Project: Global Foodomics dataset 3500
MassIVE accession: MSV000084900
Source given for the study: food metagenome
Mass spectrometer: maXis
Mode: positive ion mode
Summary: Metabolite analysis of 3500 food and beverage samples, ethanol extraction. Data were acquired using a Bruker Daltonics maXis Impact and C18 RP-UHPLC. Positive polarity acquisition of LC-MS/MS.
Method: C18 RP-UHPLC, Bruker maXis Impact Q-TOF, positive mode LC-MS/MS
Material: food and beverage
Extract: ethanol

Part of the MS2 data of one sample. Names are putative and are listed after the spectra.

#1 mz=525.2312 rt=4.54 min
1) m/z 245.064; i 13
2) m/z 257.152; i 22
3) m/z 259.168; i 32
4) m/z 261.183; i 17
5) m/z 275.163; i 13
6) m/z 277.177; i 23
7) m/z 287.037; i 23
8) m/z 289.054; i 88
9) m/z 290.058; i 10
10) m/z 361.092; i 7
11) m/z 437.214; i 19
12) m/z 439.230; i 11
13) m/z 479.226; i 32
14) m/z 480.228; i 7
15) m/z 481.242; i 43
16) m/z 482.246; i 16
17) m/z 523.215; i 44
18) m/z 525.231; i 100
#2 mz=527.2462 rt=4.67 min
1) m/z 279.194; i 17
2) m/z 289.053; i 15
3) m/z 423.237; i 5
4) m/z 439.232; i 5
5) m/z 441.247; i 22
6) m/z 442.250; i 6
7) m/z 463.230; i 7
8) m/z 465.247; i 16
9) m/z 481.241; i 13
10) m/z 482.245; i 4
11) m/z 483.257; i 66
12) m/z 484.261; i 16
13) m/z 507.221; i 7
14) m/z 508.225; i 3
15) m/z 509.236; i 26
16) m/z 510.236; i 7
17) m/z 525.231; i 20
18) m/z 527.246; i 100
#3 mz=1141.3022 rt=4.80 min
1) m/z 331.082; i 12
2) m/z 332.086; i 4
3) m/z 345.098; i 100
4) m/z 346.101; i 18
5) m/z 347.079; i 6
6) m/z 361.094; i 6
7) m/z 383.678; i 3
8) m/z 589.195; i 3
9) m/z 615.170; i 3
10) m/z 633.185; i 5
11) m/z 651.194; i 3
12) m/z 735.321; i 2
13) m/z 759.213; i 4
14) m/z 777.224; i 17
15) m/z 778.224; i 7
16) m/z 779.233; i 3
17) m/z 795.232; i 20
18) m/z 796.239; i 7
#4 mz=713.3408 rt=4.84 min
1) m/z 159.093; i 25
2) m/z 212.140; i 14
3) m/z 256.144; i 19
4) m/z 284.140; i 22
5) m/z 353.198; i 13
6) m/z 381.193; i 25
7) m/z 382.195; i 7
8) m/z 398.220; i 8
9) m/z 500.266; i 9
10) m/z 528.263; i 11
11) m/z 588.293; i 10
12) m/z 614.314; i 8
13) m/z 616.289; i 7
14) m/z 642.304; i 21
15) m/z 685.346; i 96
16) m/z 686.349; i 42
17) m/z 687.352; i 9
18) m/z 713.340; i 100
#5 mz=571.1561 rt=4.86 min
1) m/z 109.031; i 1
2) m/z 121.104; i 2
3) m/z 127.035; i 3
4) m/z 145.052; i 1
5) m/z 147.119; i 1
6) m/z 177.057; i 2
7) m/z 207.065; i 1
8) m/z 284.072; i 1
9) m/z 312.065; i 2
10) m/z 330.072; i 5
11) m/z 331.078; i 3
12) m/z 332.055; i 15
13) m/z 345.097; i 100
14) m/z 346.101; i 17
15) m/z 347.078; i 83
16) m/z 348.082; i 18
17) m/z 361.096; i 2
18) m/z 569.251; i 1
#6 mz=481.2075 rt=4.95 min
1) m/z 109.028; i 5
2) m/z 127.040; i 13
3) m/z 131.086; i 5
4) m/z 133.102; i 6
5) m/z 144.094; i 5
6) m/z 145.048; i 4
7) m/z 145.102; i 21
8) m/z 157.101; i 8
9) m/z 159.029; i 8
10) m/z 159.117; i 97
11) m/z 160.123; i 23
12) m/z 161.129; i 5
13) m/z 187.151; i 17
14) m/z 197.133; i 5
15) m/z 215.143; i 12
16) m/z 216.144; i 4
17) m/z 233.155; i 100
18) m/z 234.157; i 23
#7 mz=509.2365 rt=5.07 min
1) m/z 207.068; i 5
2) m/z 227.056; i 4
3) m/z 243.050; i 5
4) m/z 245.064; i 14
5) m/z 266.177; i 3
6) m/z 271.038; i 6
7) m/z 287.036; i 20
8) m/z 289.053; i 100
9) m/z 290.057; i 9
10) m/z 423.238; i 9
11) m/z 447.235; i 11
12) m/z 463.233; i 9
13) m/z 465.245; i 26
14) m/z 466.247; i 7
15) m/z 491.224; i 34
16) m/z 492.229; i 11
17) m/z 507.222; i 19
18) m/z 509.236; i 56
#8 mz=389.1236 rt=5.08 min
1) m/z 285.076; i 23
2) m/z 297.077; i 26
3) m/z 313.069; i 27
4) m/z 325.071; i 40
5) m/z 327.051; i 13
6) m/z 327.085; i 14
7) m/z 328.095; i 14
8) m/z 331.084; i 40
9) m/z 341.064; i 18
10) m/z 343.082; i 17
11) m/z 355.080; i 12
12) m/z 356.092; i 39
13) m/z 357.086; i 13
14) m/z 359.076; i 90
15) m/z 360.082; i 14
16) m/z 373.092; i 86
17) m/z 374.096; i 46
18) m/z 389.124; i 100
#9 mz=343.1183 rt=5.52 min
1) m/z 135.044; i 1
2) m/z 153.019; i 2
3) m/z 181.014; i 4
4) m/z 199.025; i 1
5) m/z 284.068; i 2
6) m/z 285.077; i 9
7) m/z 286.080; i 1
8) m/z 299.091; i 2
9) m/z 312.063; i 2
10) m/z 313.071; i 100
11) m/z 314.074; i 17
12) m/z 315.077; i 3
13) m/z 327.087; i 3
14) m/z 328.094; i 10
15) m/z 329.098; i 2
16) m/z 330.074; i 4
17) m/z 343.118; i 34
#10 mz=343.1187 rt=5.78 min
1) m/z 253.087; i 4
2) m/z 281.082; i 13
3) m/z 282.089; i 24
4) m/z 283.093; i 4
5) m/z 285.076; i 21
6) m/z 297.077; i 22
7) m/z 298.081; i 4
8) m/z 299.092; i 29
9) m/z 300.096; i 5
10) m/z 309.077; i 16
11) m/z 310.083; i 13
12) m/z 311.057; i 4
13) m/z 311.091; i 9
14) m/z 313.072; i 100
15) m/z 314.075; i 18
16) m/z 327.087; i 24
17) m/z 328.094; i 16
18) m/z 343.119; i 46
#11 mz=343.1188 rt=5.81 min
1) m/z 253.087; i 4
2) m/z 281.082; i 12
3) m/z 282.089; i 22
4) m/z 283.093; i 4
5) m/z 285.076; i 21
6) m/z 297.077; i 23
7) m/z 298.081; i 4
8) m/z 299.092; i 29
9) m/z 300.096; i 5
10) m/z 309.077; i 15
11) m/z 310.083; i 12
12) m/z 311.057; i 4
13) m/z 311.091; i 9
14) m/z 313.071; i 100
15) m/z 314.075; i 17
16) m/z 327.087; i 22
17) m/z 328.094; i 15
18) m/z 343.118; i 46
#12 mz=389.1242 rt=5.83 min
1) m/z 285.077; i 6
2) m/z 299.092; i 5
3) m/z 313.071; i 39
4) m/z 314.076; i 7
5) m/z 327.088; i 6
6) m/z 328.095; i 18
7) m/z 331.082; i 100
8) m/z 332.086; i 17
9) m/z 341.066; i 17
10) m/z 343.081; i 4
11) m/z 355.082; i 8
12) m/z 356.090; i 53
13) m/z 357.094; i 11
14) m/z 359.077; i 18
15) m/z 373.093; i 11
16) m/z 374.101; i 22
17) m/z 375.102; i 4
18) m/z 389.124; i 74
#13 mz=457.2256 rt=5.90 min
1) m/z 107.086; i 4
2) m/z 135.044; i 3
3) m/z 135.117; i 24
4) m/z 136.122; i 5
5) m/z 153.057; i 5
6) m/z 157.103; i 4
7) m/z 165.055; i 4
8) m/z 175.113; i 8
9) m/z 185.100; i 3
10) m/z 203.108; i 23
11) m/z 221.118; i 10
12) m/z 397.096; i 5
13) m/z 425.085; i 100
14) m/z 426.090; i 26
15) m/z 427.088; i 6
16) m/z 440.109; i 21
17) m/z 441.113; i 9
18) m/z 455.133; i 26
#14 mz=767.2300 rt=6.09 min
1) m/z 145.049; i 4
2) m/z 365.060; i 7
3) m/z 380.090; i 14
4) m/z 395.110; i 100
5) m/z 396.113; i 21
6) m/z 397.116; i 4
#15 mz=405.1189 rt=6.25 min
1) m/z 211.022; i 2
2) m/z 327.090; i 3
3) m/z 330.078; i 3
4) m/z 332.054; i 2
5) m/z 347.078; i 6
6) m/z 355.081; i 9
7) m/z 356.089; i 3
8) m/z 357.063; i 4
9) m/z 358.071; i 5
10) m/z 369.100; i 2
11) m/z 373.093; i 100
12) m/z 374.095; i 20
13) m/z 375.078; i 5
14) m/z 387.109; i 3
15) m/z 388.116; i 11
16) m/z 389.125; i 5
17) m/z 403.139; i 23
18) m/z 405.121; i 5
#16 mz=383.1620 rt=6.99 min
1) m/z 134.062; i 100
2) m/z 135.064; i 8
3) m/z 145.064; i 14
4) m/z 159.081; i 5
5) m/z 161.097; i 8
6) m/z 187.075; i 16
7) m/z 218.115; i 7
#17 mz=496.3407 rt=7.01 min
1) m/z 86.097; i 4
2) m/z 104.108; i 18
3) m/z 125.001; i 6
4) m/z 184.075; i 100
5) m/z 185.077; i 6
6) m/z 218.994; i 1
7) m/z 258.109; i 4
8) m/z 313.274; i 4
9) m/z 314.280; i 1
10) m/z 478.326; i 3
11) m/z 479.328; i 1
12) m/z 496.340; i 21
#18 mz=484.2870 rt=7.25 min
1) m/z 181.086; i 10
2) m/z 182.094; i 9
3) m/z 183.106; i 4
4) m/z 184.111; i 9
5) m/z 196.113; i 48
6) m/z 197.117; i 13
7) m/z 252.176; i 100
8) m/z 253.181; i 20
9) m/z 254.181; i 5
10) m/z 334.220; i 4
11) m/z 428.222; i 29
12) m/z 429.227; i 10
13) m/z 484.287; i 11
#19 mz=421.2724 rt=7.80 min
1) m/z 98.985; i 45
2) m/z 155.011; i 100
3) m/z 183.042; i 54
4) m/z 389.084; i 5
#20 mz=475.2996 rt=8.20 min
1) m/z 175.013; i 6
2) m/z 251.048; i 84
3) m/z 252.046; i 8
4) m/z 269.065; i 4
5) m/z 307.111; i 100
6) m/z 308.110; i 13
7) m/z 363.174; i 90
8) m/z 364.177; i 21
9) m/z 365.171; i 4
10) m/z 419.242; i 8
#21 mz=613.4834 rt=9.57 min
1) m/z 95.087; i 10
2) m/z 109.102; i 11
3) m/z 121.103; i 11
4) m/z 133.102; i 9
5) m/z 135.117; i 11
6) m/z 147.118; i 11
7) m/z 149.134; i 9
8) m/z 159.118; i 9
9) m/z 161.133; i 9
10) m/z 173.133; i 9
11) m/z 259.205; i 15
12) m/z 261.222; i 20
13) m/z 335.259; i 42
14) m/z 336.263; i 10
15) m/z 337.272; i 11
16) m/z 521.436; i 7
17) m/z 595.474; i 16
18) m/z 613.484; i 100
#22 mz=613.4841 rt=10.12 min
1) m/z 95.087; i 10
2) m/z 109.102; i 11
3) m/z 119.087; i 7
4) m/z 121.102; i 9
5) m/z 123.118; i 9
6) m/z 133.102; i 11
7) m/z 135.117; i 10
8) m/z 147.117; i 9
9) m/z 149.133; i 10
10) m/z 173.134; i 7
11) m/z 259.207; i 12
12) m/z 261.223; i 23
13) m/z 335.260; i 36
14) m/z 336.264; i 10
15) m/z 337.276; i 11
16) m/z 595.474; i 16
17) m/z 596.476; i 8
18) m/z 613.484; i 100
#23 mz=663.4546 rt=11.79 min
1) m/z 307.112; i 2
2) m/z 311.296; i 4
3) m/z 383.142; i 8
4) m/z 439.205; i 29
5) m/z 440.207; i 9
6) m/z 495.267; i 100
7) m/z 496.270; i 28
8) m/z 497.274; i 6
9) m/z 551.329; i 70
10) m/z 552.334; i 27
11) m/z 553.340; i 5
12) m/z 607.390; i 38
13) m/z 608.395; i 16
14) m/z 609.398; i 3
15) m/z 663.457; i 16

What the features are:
1 (525.2312): C24H38NaO11+; most likely C24H38O11 as [M+Na]+. No structure assigned. Estimated probability 0.97.
Annotated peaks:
245.064: C8H14NaO7+
257.152: C15H22NaO2+
259.168: C15H24NaO2+
261.183: C15H26NaO2+
275.163: C15H24NaO3+
287.037: C9H12NaO9+
289.054: C9H14NaO9+
437.214: C21H34NaO8+ (loss of C3H4O3)
439.230: C21H36NaO8+ (loss of C3H2O3)
479.226: C23H36NaO9+ (loss of CH2O2)
481.242: C23H38NaO9+ (loss of CO2)
525.231: C24H38NaO11+ precursor
2 (527.2462): C24H40NaO11+; most likely C24H40O11 as [M+Na]+. No structure assigned. Likely class: Prenol lipids. Estimated probability 0.95.
Annotated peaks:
279.194: C15H28NaO3+
423.237: C21H36NaO7+ (loss of C3H4O4)
439.232: C21H36NaO8+ (loss of C3H4O3)
441.247: C21H38NaO8+ (loss of C3H2O3)
463.230: C23H36NaO8+ (loss of CH2O2 + H2O)
465.247: C23H38NaO8+ (loss of CH2O3)
481.241: C23H38NaO9+ (loss of CH2O2)
483.257: C23H40NaO9+ (loss of CO2)
509.236: C24H38NaO10+ (loss of H2O)
527.246: C24H40NaO11+ precursor
3 (1141.3022): Not annotated.
4 (713.3408): C37H45N8O7+; most likely C37H44N8O7 as [M+H]+. No structure assigned. Likely class: Carboxylic acids and derivatives. Estimated probability 0.99.
Annotated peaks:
159.093: C10H11N2+
212.140: C10H18N3O2+
284.140: C16H18N3O2+
528.263: C30H34N5O4+ (loss of C7H11N3O3)
588.293: C31H38N7O5+ (loss of C6H7NO2)
616.289: C32H38N7O6+ (loss of C5H7NO)
642.304: C34H40N7O6+ (loss of C3H5NO)
685.346: C36H45N8O6+ (loss of CO)
713.340: C37H45N8O7+ precursor
Possible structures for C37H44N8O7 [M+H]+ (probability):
CC1NC(=O)CNC(=O)CNC(=O)C(Cc2ccccc2)NC(=O)C(Cc2c[nH]c3ccccc23)NC(=O)C2CCCN2C(=O)C2CCCN2C1=O (in silico), p=21%
none of these, p=79%
5 (571.1561): Not annotated.
6 (481.2075): Composition C24H33O10+; not identified further.
Annotated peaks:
109.028: C6H5O2+
131.086: C10H11+
133.102: C10H13+
145.102: C11H13+
157.101: C12H13+
159.029: C6H7O5+
159.117: C12H15+
197.133: C15H17+
215.143: C15H19O+
233.155: C15H21O2+
7 (509.2365): C24H38NaO10+; most likely C24H38O10 as [M+Na]+. No structure assigned.
Annotated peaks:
227.056: C10H11O6+
243.050: C10H11O7+
245.064: C8H14NaO7+
289.053: C9H14NaO9+
423.238: C21H36NaO7+ (loss of C3H2O3)
447.235: C23H36NaO7+ (loss of CH2O3)
463.233: C23H36NaO8+ (loss of CH2O2)
509.236: C24H38NaO10+ precursor
8 (389.1236): Artemetin, C20H20O8, [M+H]+, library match (level 2). SMILES c12c(O)c(OC)c(OC)cc1oc(-c1ccc(OC)c(OC)c1)c(OC)c2=O. Class: Phenylpropanoids and polyketides > Flavonoids.
Annotated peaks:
285.076: C16H13O5+ (loss of C4H8O3)
297.077: C17H13O5+ (loss of C3H8O3)
325.071: C18H13O6+ (loss of C2H8O2)
327.051: C17H11O7+ (loss of C3H10O)
328.095: C18H16O6+•
331.084: C17H15O7+ (loss of C3H6O)
343.082: C18H15O7+ (loss of C2H6O)
356.092: C19H16O7+•
373.092: C19H17O8+ (loss of CH4)
389.124: C20H21O8+ precursor
9 (343.1183): Putatively 6-Demethoxytangeretin (C19H18O6, [M+H]+): COc1ccc(-c2cc(=O)c3c(OC)cc(OC)c(OC)c3o2)cc1. (Flavonoids).
Annotated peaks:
135.044: C8H7O2+
153.019: C7H5O4+ (loss of C12H14O2)
181.014: C8H5O5+ (loss of C11H14O)
199.025: C8H7O6+ (loss of C11H12)
285.077: C16H13O5+ (loss of C3H6O)
299.091: C17H15O5+ (loss of C2H4O)
313.071: C17H13O6+ (loss of C2H6)
327.087: C18H15O6+ (loss of CH4)
343.118: C19H19O6+ precursor
10 (343.1187): [M+H]+ of Scutellarein tetramethyl ether (C19H18O6); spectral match. COc1ccc(-c2cc(=O)c3c(OC)c(OC)c(OC)cc3o2)cc1. (Flavonoids).
Annotated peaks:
253.087: C16H13O3+ (loss of C3H6O3)
281.082: C17H13O4+ (loss of C2H6O2)
282.089: C17H14O4+•
285.076: C16H13O5+ (loss of C3H6O)
297.077: C17H13O5+ (loss of C2H6O)
299.092: C17H15O5+ (loss of C2H4O)
309.077: C18H13O5+ (loss of CH6O)
310.083: C18H14O5+•
313.072: C17H13O6+ (loss of C2H6)
327.087: C18H15O6+ (loss of CH4)
328.094: C18H16O6+•
343.119: C19H19O6+ precursor
11 (343.1188): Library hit: Scutellarein tetramethyl ether; C19H18O6; [M+H]+; COc1ccc(-c2cc(=O)c3c(OC)c(OC)c(OC)cc3o2)cc1. Belongs to Flavonoids.
Annotated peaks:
253.087: C16H13O3+ (loss of C3H6O3)
281.082: C17H13O4+ (loss of C2H6O2)
282.089: C17H14O4+•
285.076: C16H13O5+ (loss of C3H6O)
297.077: C17H13O5+ (loss of C2H6O)
299.092: C17H15O5+ (loss of C2H4O)
309.077: C18H13O5+ (loss of CH6O)
310.083: C18H14O5+•
313.071: C17H13O6+ (loss of C2H6)
327.087: C18H15O6+ (loss of CH4)
343.118: C19H19O6+ precursor
12 (389.1242): [M+H]+ of C20H20O8. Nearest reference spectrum Artemetin, COc1ccc(-c2oc3cc(OC)c(OC)c(O)c3c(=O)c2OC)cc1OC; the fit is partial, so an isomer is as likely. Class: Flavonoids.
Annotated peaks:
285.077: C16H13O5+ (loss of C4H8O3)
299.092: C17H15O5+ (loss of C3H6O3)
313.071: C17H13O6+ (loss of C3H8O2)
327.088: C18H15O6+ (loss of C2H6O2)
328.095: C18H16O6+•
331.082: C17H15O7+ (loss of C3H6O)
341.066: C18H13O7+ (loss of C2H8O)
355.082: C19H15O7+ (loss of CH6O)
356.090: C19H16O7+•
359.077: C18H15O8+ (loss of C2H6)
373.093: C19H17O8+ (loss of CH4)
374.101: C19H18O8+•
389.124: C20H21O8+ precursor
13 (457.2256): Not annotated.
14 (767.2300): Composition C40H40NaO14+; not identified further. Likely class: Flavonoids. Estimated probability 1.00.
Annotated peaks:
380.090: C21H16O7+•
395.110: C20H20NaO7+
15 (405.1189): C20H21O9+; most likely C20H20O9 as [M+H]+. No structure assigned. Likely class: Flavonoids. Estimated probability 0.97.
Annotated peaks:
347.078: C17H15O8+ (loss of C3H6O)
357.063: C18H13O8+ (loss of C2H8O)
373.093: C19H17O8+ (loss of CH4O)
388.116: C20H20O8+•
405.121: C20H21O9+ precursor
16 (383.1620): No annotation.
17 (496.3407): Fragments are those of a lysophosphatidylcholine. Mass fits LPC 16:0, C24H50NO7P, as [M+H]+.
Annotated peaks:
104.108: C5H14NO+
125.001: C2H6O4P+
184.075: C5H15NO4P+
496.340: C24H51NO7P+ precursor
18 (484.2870): Not annotated.
19 (421.2724): Composition C21H42O6P+; not identified further. This ion alone may not settle the call. Estimated probability 0.97.
Annotated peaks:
98.985: H4O4P+
155.011: C3H8O5P+
183.042: C5H12O5P+
20 (475.2996): C28H44O4P+; most likely C28H43O4P as [M+H]+. No structure assigned. Likely class: Organic phosphoric acids and derivatives. Estimated probability 0.90.
Annotated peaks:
251.048: C12H12O4P+
307.111: C16H20O4P+ (loss of C12H24)
363.174: C20H28O4P+ (loss of C8H16)
Possible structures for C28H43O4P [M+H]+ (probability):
bis(2,4-ditert-butylphenyl) hydrogen phosphate, CC(C)(C)c1ccc(OP(=O)(O)Oc2ccc(C(C)(C)C)cc2C(C)(C)C)c(C(C)(C)C)c1, p=30%
bis(2,6-ditert-butylphenyl) hydrogen phosphate, CC(C)(C)c1cccc(C(C)(C)C)c1OP(=O)(O)Oc1c(C(C)(C)C)cccc1C(C)(C)C, p=7%
CC(C)(C)CC(C)(C)c1ccc(OP(=O)(O)Oc2ccc(C(C)(C)CC(C)(C)C)cc2)cc1, p=4%
bis(3,5-ditert-butylphenyl) hydrogen phosphate, CC(C)(C)c1cc(OP(=O)(O)Oc2cc(C(C)(C)C)cc(C(C)(C)C)c2)cc(C(C)(C)C)c1, p=3%
none of these, p=56%
21 (613.4834): C39H65O5+; most likely C39H64O5 as [M+H]+. No structure assigned. Likely class: Glycerolipids. Estimated probability 0.94.
Annotated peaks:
95.087: C7H11+
109.102: C8H13+
133.102: C10H13+
135.117: C10H15+
159.118: C12H15+
161.133: C12H17+
173.133: C13H17+
261.222: C18H29O+
335.259: C21H35O3+
521.436: C36H57O2+ (loss of C3H8O3)
595.474: C39H63O4+ (loss of H2O)
613.484: C39H65O5+ precursor
22 (613.4841): C39H65O5+; most likely C39H64O5 as [M+H]+. No structure assigned. Likely class: Glycerolipids. Estimated probability 0.95.
Annotated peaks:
95.087: C7H11+
109.102: C8H13+
121.102: C9H13+
123.118: C9H15+
133.102: C10H13+
135.117: C10H15+
147.117: C11H15+
149.133: C11H17+
259.207: C18H27O+
261.223: C18H29O+
335.260: C21H35O3+
337.276: C21H37O3+
595.474: C39H63O4+ (loss of H2O)
613.484: C39H65O5+ precursor
23 (663.4546): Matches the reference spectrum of Tris(2,4-di-tert-butylphenyl)phosphate. Formula C42H63O4P, ion [M+H]+, structure CC(C)(C)c1ccc(OP(=O)(Oc2ccc(C(C)(C)C)cc2C(C)(C)C)Oc2ccc(C(C)(C)C)cc2C(C)(C)C)c(C(C)(C)C)c1. Belongs to Organic acids and derivatives / Organic phosphoric acids and derivatives.
Annotated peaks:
383.142: C22H24O4P+
439.205: C26H32O4P+
495.267: C30H40O4P+ (loss of C12H24)
551.329: C34H48O4P+ (loss of C8H16)
663.457: C42H64O4P+ precursor
